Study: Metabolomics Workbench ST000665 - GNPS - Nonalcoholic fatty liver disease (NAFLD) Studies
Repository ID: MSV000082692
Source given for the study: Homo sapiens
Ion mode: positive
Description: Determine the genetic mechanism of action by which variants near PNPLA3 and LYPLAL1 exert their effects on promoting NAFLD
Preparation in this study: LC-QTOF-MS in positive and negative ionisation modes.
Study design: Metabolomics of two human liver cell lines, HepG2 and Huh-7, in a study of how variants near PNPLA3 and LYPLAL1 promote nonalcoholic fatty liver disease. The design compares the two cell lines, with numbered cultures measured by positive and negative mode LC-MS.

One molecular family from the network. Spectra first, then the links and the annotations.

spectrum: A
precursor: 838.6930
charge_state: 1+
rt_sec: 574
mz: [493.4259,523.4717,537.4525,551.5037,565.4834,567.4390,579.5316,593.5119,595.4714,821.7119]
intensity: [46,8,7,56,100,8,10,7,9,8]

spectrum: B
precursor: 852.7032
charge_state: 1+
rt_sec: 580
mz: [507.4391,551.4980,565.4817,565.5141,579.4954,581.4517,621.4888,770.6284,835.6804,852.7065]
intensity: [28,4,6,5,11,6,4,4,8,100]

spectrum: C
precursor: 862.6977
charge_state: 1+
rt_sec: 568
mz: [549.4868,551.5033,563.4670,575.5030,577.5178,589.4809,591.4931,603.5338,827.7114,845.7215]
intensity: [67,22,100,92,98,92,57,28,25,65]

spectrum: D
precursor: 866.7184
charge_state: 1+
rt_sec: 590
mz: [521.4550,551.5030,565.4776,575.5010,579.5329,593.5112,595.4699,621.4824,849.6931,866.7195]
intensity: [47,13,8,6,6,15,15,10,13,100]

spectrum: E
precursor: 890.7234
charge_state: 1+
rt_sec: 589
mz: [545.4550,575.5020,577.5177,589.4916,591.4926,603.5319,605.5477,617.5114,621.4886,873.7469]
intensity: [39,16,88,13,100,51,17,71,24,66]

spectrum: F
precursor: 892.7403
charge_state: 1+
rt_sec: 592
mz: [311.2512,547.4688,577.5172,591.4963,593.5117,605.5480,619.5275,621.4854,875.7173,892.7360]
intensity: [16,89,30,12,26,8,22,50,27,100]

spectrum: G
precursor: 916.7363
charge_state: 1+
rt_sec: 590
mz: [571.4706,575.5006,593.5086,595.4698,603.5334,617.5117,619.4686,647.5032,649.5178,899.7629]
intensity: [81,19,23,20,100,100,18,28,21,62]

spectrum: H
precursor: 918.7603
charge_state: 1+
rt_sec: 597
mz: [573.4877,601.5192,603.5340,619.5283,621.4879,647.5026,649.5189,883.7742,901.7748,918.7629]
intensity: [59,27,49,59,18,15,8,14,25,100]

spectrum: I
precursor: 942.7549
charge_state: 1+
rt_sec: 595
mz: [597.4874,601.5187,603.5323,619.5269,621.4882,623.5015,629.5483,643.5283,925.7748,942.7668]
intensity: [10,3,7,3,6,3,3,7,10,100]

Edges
G = E +C2H2 (26.0129)
I = E +C4H4 (52.0316)
E = C +C2H4 (28.0257)
H = E +C2H4 (28.0369)
H = F +C2H2 (26.0200)
F = D +C2H2 (26.0219)
F = B +C3H4 (40.0370)
F = A +C4H6 (54.0473)

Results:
E: Lipid: TG 54:9 (C57H92O6, [M+NH4]+).
G: Lipid: TG 56:10 (C59H94O6, [M+NH4]+).
I: Lipid: TG 58:11 (C61H96O6, [M+NH4]+).
C: Best ion formula, uncertain: C55H92NO6+.
H: Best ion formula, uncertain: C59H100NO6+.
F: triacylglycerol; TG 54:8; C57H94O6; [M+NH4]+.
D: Lipid: TG 52:7 (C55H92O6, [M+NH4]+). Sum composition; the individual chains are not resolved.
B: triacylglycerol; TG 51:7; C54H90O6; [M+NH4]+.
A: triacylglycerol; TG 50:7; C53H88O6; [M+NH4]+.
